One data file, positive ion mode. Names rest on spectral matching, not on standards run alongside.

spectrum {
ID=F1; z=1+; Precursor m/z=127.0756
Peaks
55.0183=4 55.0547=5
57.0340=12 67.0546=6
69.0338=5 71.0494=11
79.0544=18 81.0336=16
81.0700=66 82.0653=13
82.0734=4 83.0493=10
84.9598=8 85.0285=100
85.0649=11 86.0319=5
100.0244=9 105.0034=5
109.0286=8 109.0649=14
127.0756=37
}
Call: Composition C7H11O2+; not identified further. Estimated probability 1.00. Retention time: 0.6 min.
Peak formulas, by exact mass: m/z 55.0183 C3H3O+ (loss of C4H8O); m/z 55.0547 C4H7+ (loss of C3H4O2); m/z 57.0340 C3H5O+ (loss of C4H6O); m/z 67.0546 C5H7+ (loss of C2H4O2); m/z 69.0338 C4H5O+ (loss of C3H6O); m/z 71.0494 C4H7O+ (loss of C3H4O); m/z 79.0544 C6H7+ (loss of CH4O2); m/z 81.0336 C5H5O+ (loss of C2H6O); m/z 81.0700 C6H9+ (loss of CH2O2); m/z 83.0493 C5H7O+ (loss of C2H4O); m/z 85.0285 C4H5O2+ (loss of C3H6); m/z 85.0649 C5H9O+ (loss of C2H2O); m/z 109.0649 C7H9O+ (loss of H2O); m/z 127.0756 C7H11O2+ precursor

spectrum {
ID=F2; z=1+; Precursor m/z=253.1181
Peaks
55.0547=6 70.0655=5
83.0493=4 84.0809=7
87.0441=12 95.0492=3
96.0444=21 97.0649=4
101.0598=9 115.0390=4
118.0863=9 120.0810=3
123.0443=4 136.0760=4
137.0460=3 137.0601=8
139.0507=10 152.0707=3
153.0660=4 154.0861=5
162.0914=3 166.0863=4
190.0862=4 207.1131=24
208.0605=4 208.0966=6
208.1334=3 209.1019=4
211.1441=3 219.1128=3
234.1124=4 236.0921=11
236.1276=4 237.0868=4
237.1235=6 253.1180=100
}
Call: C12H17N2O4+; most likely C12H16N2O4 as [M+H]+. No structure assigned. Estimated probability 0.76. Retention time: 0.6 min.
Peak formulas, by exact mass: m/z 55.0547 C4H7+ (loss of C8H10N2O4); m/z 70.0655 C4H8N+ (loss of C8H9NO4); m/z 83.0493 C5H7O+ (loss of C7H10N2O3); m/z 84.0809 C5H10N+ (loss of C7H7NO4); m/z 87.0441 C4H7O2+ (loss of C8H10N2O2); m/z 95.0492 C6H7O+ (loss of C6H10N2O3); m/z 96.0444 C5H6NO+ (loss of C7H11NO3); m/z 97.0649 C6H9O+ (loss of C6H8N2O3); m/z 101.0598 C5H9O2+ (loss of C7H8N2O2); m/z 115.0390 C5H7O3+ (loss of C7H10N2O); m/z 118.0863 C5H12NO2+ (loss of C7H5NO2); m/z 120.0810 C8H10N+ (loss of C4H7NO4); m/z 123.0443 C7H7O2+ (loss of C5H10N2O2); m/z 136.0760 C8H10NO+ (loss of C4H7NO3); m/z 137.0601 C8H9O2+ (loss of C4H8N2O2); m/z 139.0507 C6H7N2O2+ (loss of C6H10O2); m/z 152.0707 C8H10NO2+ (loss of C4H7NO2); m/z 153.0660 C7H9N2O2+ (loss of C5H8O2); m/z 154.0861 C8H12NO2+ (loss of C4H5NO2); m/z 162.0914 C10H12NO+ (loss of C2H5NO3); m/z 166.0863 C9H12NO2+ (loss of C3H5NO2); m/z 190.0862 C11H12NO2+ (loss of CH5NO2); m/z 207.1131 C11H15N2O2+ (loss of CH2O2); m/z 208.0605 C10H10NO4+ (loss of C2H7N); m/z 208.0966 C11H14NO3+ (loss of CH3NO); m/z 236.0921 C12H14NO4+ (loss of NH3); m/z 237.0868 C11H13N2O4+ (loss of CH4); m/z 253.1180 C12H17N2O4+ precursor

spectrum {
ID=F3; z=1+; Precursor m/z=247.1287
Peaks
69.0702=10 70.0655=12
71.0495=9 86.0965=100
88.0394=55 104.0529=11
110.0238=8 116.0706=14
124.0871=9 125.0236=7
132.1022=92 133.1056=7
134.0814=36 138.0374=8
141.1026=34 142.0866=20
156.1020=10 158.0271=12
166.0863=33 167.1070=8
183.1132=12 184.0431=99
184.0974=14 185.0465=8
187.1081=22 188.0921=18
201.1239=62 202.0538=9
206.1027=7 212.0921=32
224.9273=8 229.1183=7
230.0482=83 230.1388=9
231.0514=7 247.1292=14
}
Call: C10H19N2O5+; most likely C10H18N2O5 as [M+H]+. No structure assigned. Likely class: Carboxylic acids and derivatives. Estimated probability 0.97. Retention time: 0.7 min.
Ranked candidates for C10H18N2O5 [M+H]+: Asp-Ile, CCC(C)C(NC(=O)C(N)CC(=O)O)C(=O)O 0.17; aspartylleucine, CC(C)CC(NC(=O)C(N)CC(=O)O)C(=O)O 0.07; none of these 0.76
Peak formulas, by exact mass: m/z 69.0702 C5H9+ (loss of C5H10N2O5); m/z 70.0655 C4H8N+ (loss of C6H11NO5); m/z 71.0495 C4H7O+ (loss of C6H12N2O4); m/z 86.0965 C5H12N+ (loss of C5H7NO5); m/z 88.0394 C3H6NO2+ (loss of C7H13NO3); m/z 110.0238 C5H4NO2+ (loss of C5H15NO3); m/z 116.0706 C5H10NO2+ (loss of C5H9NO3); m/z 125.0236 C6H5O3+ (loss of C4H14N2O2); m/z 132.1022 C6H14NO2+ (loss of C4H5NO3); m/z 134.0814 C5H12NO3+ (loss of C5H7NO2); m/z 141.1026 C7H13N2O+ (loss of C3H6O4); m/z 142.0866 C7H12NO2+ (loss of C3H7NO3); m/z 156.1020 C8H14NO2+ (loss of C2H5NO3); m/z 166.0863 C9H12NO2+ (loss of CH7NO3); m/z 183.1132 C9H15N2O2+ (loss of CH2O2 + H2O); m/z 184.0974 C9H14NO3+ (loss of CH5NO2); m/z 187.1081 C8H15N2O3+ (loss of C2H4O2); m/z 188.0921 C8H14NO4+ (loss of C2H5NO); m/z 201.1239 C9H17N2O3+ (loss of CH2O2); m/z 206.1027 C8H16NO5+ (loss of C2H3N); m/z 212.0921 C10H14NO4+ (loss of H2O + NH3); m/z 229.1183 C10H17N2O4+ (loss of H2O); m/z 247.1292 C10H19N2O5+ precursor

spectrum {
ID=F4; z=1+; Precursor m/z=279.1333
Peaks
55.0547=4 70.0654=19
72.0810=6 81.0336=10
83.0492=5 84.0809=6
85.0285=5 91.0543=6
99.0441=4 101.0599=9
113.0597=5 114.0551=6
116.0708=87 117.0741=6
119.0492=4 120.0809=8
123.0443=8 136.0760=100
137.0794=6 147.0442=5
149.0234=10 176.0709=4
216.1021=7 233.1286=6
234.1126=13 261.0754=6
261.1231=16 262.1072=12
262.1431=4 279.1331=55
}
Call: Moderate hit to tyrosyl-proline, NC(Cc1ccc(O)cc1)C(=O)N1CCCC1C(=O)O; C14H18N2O4 as [M+H]+. The formula is firmer than the structure. Class: Carboxylic acids and derivatives. Retention time: 0.6 min.
Peak formulas, by exact mass: m/z 70.0654 C4H8N+; m/z 72.0810 C4H10N+; m/z 84.0809 C5H10N+ (loss of C9H9NO4); m/z 85.0285 C4H5O2+ (loss of C10H14N2O2); m/z 91.0543 C7H7+ (loss of C7H12N2O4); m/z 114.0551 C5H8NO2+ (loss of C9H11NO2); m/z 116.0708 C5H10NO2+ (loss of C9H9NO2); m/z 119.0492 C8H7O+ (loss of C6H12N2O3); m/z 120.0809 C8H10N+ (loss of C6H9NO4); m/z 136.0760 C8H10NO+ (loss of C6H9NO3); m/z 147.0442 C9H7O2+ (loss of C5H12N2O2); m/z 176.0709 C10H10NO2+ (loss of C4H9NO2); m/z 216.1021 C13H14NO2+ (loss of CH5NO2); m/z 234.1126 C13H16NO3+ (loss of CH3NO); m/z 262.1072 C14H16NO4+ (loss of NH3); m/z 279.1331 C14H19N2O4+ precursor

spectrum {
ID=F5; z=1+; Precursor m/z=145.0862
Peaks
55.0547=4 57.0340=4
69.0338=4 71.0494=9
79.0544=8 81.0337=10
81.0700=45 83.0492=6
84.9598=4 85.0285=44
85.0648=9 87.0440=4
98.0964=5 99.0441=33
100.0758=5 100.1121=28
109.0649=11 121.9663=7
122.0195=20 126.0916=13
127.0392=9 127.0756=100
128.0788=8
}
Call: C7H13O3+; most likely C7H12O3 as [M+H]+. No structure assigned. Estimated probability 0.96. Retention time: 0.7 min.
Ranked candidates for C7H12O3 [M+H]+: 3-(oxolan-2-yl)propanoic acid, O=C(O)CCC1CCCO1 0.06; 5-(2-hydroxypropyl)oxolan-2-one, CC(O)CC1CCC(=O)O1 0.04; none of these 0.90
Peak formulas, by exact mass: m/z 55.0547 C4H7+ (loss of C3H6O3); m/z 57.0340 C3H5O+ (loss of C4H8O2); m/z 69.0338 C4H5O+ (loss of C3H8O2); m/z 71.0494 C4H7O+ (loss of C3H6O2); m/z 79.0544 C6H7+ (loss of CH6O3); m/z 81.0337 C5H5O+ (loss of C2H8O2); m/z 81.0700 C6H9+ (loss of CH2O2 + H2O); m/z 83.0492 C5H7O+ (loss of C2H6O2); m/z 85.0285 C4H5O2+ (loss of C3H8O); m/z 85.0648 C5H9O+ (loss of C2H4O2); m/z 87.0440 C4H7O2+ (loss of C3H6O); m/z 99.0441 C5H7O2+ (loss of C2H6O); m/z 109.0649 C7H9O+ (loss of 2 H2O); m/z 127.0756 C7H11O2+ (loss of H2O)

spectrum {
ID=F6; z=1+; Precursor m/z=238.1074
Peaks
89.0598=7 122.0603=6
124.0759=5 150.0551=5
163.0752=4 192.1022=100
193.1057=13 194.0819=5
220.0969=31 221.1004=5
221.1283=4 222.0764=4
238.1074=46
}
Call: C12H16NO4+; most likely C12H15NO4 as [M+H]+. No structure assigned. Likely class: Carboxylic acids and derivatives. Estimated probability 0.93. Retention time: 0.7 min.
Peak formulas, by exact mass: m/z 89.0598 C4H9O2+ (loss of C8H7NO2); m/z 122.0603 C7H8NO+ (loss of C5H8O3); m/z 124.0759 C7H10NO+ (loss of C5H6O3); m/z 150.0551 C8H8NO2+ (loss of C4H8O2); m/z 163.0752 C10H11O2+ (loss of C2H5NO2); m/z 192.1022 C11H14NO2+ (loss of CH2O2); m/z 194.0819 C10H12NO3+ (loss of C2H4O); m/z 220.0969 C12H14NO3+ (loss of H2O); m/z 222.0764 C11H12NO4+ (loss of CH4); m/z 238.1074 C12H16NO4+ precursor

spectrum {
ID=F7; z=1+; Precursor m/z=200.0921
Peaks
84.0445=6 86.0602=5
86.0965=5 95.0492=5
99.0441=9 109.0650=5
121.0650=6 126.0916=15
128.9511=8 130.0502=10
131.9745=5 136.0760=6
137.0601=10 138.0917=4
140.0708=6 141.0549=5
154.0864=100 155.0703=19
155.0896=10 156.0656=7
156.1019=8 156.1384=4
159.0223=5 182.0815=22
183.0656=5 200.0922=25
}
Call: Composition C9H14NO4+; not identified further. Estimated probability 0.99. Retention time: 0.6 min.
Peak formulas, by exact mass: m/z 84.0445 C4H6NO+ (loss of C5H8O3); m/z 86.0602 C4H8NO+ (loss of C5H6O3); m/z 86.0965 C5H12N+ (loss of C4H2O4); m/z 95.0492 C6H7O+ (loss of C3H7NO3); m/z 99.0441 C5H7O2+ (loss of C4H7NO2); m/z 109.0650 C7H9O+ (loss of C2H5NO3); m/z 121.0650 C8H9O+ (loss of CH5NO3); m/z 126.0916 C7H12NO+ (loss of C2H2O3); m/z 130.0502 C5H8NO3+ (loss of C4H6O); m/z 136.0760 C8H10NO+ (loss of CH2O2 + H2O); m/z 137.0601 C8H9O2+ (loss of CH5NO2); m/z 138.0917 C8H12NO+ (loss of CH2O3); m/z 140.0708 C7H10NO2+ (loss of C2H4O2); m/z 141.0549 C7H9O3+ (loss of C2H5NO); m/z 154.0864 C8H12NO2+ (loss of CH2O2); m/z 155.0703 C8H11O3+ (loss of CH3NO); m/z 156.0656 C7H10NO3+ (loss of C2H4O); m/z 156.1019 C8H14NO2+ (loss of CO2); m/z 182.0815 C9H12NO3+ (loss of H2O); m/z 183.0656 C9H11O4+ (loss of NH3); m/z 200.0922 C9H14NO4+ precursor

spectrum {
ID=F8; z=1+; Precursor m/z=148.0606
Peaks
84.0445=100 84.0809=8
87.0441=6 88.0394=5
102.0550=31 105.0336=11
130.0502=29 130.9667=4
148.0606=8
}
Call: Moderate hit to glutamic acid, NC(CCC(=O)O)C(=O)O; C5H9NO4 as [M+H]+. The formula is firmer than the structure. Compound class: Organic acids and derivatives > Carboxylic acids and derivatives. Retention time: 0.6 min.
Peak formulas, by exact mass: m/z 84.0445 C4H6NO+ (loss of CH2O2 + H2O); m/z 102.0550 C4H8NO2+ (loss of CH2O2); m/z 130.0502 C5H8NO3+ (loss of H2O); m/z 148.0606 C5H10NO4+ precursor

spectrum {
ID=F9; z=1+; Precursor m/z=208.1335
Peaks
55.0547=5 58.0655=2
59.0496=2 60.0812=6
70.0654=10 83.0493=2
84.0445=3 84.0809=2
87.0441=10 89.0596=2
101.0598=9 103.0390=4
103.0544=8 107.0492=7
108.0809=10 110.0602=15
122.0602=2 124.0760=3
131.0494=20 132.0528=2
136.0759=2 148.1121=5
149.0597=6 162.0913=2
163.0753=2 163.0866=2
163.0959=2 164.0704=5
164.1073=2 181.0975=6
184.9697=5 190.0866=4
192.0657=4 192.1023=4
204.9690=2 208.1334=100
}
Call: Composition C12H18NO2+; not identified further. Estimated probability 0.99. Retention time: 0.7 min.
Peak formulas, by exact mass: m/z 55.0547 C4H7+ (loss of C8H11NO2); m/z 58.0655 C3H8N+ (loss of C9H10O2); m/z 59.0496 C3H7O+ (loss of C9H11NO); m/z 60.0812 C3H10N+ (loss of C9H8O2); m/z 70.0654 C4H8N+ (loss of C8H10O2); m/z 83.0493 C5H7O+ (loss of C7H11NO); m/z 84.0445 C4H6NO+ (loss of C8H12O); m/z 84.0809 C5H10N+ (loss of C7H8O2); m/z 87.0441 C4H7O2+ (loss of C8H11N); m/z 101.0598 C5H9O2+ (loss of C7H9N); m/z 103.0544 C8H7+ (loss of C4H11NO2); m/z 107.0492 C7H7O+ (loss of C5H11NO); m/z 108.0809 C7H10N+ (loss of C5H8O2); m/z 110.0602 C6H8NO+ (loss of C6H10O); m/z 122.0602 C7H8NO+ (loss of C5H10O); m/z 124.0760 C7H10NO+ (loss of C5H8O); m/z 131.0494 C9H7O+ (loss of C3H11NO); m/z 136.0759 C8H10NO+ (loss of C4H8O); m/z 148.1121 C10H14N+ (loss of C2H4O2); m/z 149.0597 C9H9O2+ (loss of C3H9N); m/z 162.0913 C10H12NO+ (loss of C2H6O); m/z 163.0753 C10H11O2+ (loss of C2H7N); m/z 164.0704 C9H10NO2+ (loss of C3H8); m/z 164.1073 C10H14NO+ (loss of C2H4O); m/z 192.1023 C11H14NO2+ (loss of CH4); m/z 208.1334 C12H18NO2+ precursor

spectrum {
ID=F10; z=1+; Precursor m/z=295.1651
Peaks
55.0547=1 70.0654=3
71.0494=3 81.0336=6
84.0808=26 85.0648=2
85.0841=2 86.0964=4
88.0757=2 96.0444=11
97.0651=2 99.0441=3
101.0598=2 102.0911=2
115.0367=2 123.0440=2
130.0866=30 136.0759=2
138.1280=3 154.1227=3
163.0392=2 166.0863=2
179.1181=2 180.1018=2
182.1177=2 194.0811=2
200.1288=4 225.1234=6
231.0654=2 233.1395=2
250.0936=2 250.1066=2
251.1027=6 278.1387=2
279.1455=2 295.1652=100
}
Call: Composition C15H23N2O4+; not identified further. Likely class: Carboxylic acids and derivatives. Estimated probability 0.92. Retention time: 0.7 min.
Peak formulas, by exact mass: m/z 55.0547 C4H7+; m/z 70.0654 C4H8N+; m/z 71.0494 C4H7O+; m/z 81.0336 C5H5O+; m/z 84.0808 C5H10N+; m/z 85.0648 C5H9O+; m/z 86.0964 C5H12N+; m/z 88.0757 C4H10NO+; m/z 96.0444 C5H6NO+ (loss of C10H17NO3); m/z 97.0651 C6H9O+ (loss of C9H14N2O3); m/z 99.0441 C5H7O2+ (loss of C10H16N2O2); m/z 101.0598 C5H9O2+ (loss of C10H14N2O2); m/z 102.0911 C5H12NO+ (loss of C10H11NO3); m/z 123.0440 C7H7O2+ (loss of C8H16N2O2); m/z 130.0866 C6H12NO2+ (loss of C9H11NO2); m/z 136.0759 C8H10NO+ (loss of C7H13NO3); m/z 138.1280 C9H16N+ (loss of C6H7NO4); m/z 154.1227 C9H16NO+ (loss of C6H7NO3); m/z 163.0392 C9H7O3+ (loss of C6H16N2O); m/z 166.0863 C9H12NO2+ (loss of C6H11NO2); m/z 179.1181 C10H15N2O+ (loss of C5H8O3); m/z 180.1018 C10H14NO2+ (loss of C5H9NO2); m/z 182.1177 C10H16NO2+ (loss of C5H7NO2); m/z 194.0811 C10H12NO3+ (loss of C5H11NO); m/z 200.1288 C10H18NO3+ (loss of C5H5NO); m/z 225.1234 C11H17N2O3+ (loss of C4H6O); m/z 251.1027 C12H15N2O4+ (loss of C3H8); m/z 278.1387 C15H20NO4+ (loss of NH3); m/z 295.1652 C15H23N2O4+ precursor

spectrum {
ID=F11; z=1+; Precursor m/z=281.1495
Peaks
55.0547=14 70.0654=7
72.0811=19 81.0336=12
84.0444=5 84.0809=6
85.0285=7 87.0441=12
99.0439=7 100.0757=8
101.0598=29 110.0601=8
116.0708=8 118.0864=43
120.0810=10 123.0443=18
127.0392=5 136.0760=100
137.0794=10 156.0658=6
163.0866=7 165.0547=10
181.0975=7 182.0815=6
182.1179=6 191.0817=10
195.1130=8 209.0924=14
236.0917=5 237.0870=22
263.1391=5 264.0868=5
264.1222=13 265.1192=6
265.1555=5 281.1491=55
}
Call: C14H21N2O4+; most likely C14H20N2O4 as [M+H]+. No structure assigned. Likely class: Carboxylic acids and derivatives. Estimated probability 0.98. Retention time: 0.6 min.
Ranked candidates for C14H20N2O4 [M+H]+: Tyrosyl-Valine, CC(C)C(NC(=O)C(N)Cc1ccc(O)cc1)C(=O)O 0.07; 2-(5-aminopentanoylamino)-3-(4-hydroxyphenyl)propanoic acid, NCCCCC(=O)NC(Cc1ccc(O)cc1)C(=O)O 0.04; Val-Tyr, CC(C)C(N)C(=O)NC(Cc1ccc(O)cc1)C(=O)O 0.03; none of these 0.86
Peak formulas, by exact mass: m/z 55.0547 C4H7+; m/z 70.0654 C4H8N+; m/z 72.0811 C4H10N+; m/z 81.0336 C5H5O+; m/z 84.0444 C4H6NO+ (loss of C10H15NO3); m/z 84.0809 C5H10N+ (loss of C9H11NO4); m/z 85.0285 C4H5O2+ (loss of C10H16N2O2); m/z 87.0441 C4H7O2+ (loss of C10H14N2O2); m/z 99.0439 C5H7O2+ (loss of C9H14N2O2); m/z 100.0757 C5H10NO+ (loss of C9H11NO3); m/z 101.0598 C5H9O2+ (loss of C9H12N2O2); m/z 110.0601 C6H8NO+ (loss of C8H13NO3); m/z 116.0708 C5H10NO2+ (loss of C9H11NO2); m/z 118.0864 C5H12NO2+ (loss of C9H9NO2); m/z 120.0810 C8H10N+ (loss of C6H11NO4); m/z 123.0443 C7H7O2+ (loss of C7H14N2O2); m/z 127.0392 C6H7O3+ (loss of C8H14N2O); m/z 136.0760 C8H10NO+ (loss of C6H11NO3); m/z 156.0658 C7H10NO3+ (loss of C7H11NO); m/z 163.0866 C9H11N2O+ (loss of C5H10O3); m/z 165.0547 C9H9O3+ (loss of C5H12N2O); m/z 181.0975 C9H13N2O2+ (loss of C5H8O2); m/z 182.0815 C9H12NO3+ (loss of C5H9NO); m/z 182.1179 C10H16NO2+ (loss of C4H5NO2); m/z 191.0817 C10H11N2O2+ (loss of C4H10O2); m/z 195.1130 C10H15N2O2+ (loss of C4H6O2); m/z 209.0924 C10H13N2O3+ (loss of C4H8O); m/z 236.0917 C12H14NO4+ (loss of C2H7N); m/z 237.0870 C11H13N2O4+ (loss of C3H8); m/z 263.1391 C14H19N2O3+ (loss of H2O); m/z 265.1192 C13H17N2O4+ (loss of CH4); m/z 281.1491 C14H21N2O4+ precursor

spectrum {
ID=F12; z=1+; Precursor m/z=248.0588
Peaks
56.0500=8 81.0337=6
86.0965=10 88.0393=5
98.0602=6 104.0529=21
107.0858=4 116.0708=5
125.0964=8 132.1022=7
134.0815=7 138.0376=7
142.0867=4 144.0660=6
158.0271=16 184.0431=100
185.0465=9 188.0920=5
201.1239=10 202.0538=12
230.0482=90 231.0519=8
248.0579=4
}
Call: C9H14NO5S+; most likely C9H13NO5S as [M+H]+. No structure assigned. Likely class: Carboxylic acids and derivatives. Estimated probability 0.89. Retention time: 0.6 min.
Ranked candidates for C9H13NO5S [M+H]+: CSCCC(NC(=O)C=CC(=O)O)C(=O)O 0.33; C=C(C(=O)O)C(=O)NC(CCSC)C(=O)O (in silico) 0.04; none of these 0.63
Peak formulas, by exact mass: m/z 56.0500 C3H6N+ (loss of C6H8O5S); m/z 81.0337 C5H5O+ (loss of C4H9NO4S); m/z 86.0965 C5H12N+ (loss of C4H2O5S); m/z 88.0393 C3H6NO2+ (loss of C6H8O3S); m/z 98.0602 C5H8NO+ (loss of C4H6O4S); m/z 104.0529 C4H10NS+ (loss of C5H4O5); m/z 107.0858 C8H11+ (loss of CH3NO5S); m/z 116.0708 C5H10NO2+ (loss of C4H4O3S); m/z 125.0964 C8H13O+ (loss of CHNO4S); m/z 132.1022 C6H14NO2+ (loss of C3O3S); m/z 134.0815 C5H12NO3+ (loss of C4H2O2S); m/z 138.0376 C7H8NS+ (loss of C2H6O5); m/z 142.0867 C7H12NO2+ (loss of C2H2O3S); m/z 144.0660 C6H10NO3+ (loss of C3H4O2S); m/z 158.0271 C6H8NO2S+ (loss of C3H6O3); m/z 184.0431 C8H10NO2S+ (loss of CH2O2 + H2O); m/z 188.0920 C8H14NO4+ (loss of COS); m/z 202.0538 C8H12NO3S+ (loss of CH2O2); m/z 230.0482 C9H12NO4S+ (loss of H2O); m/z 248.0579 C9H14NO5S+ precursor
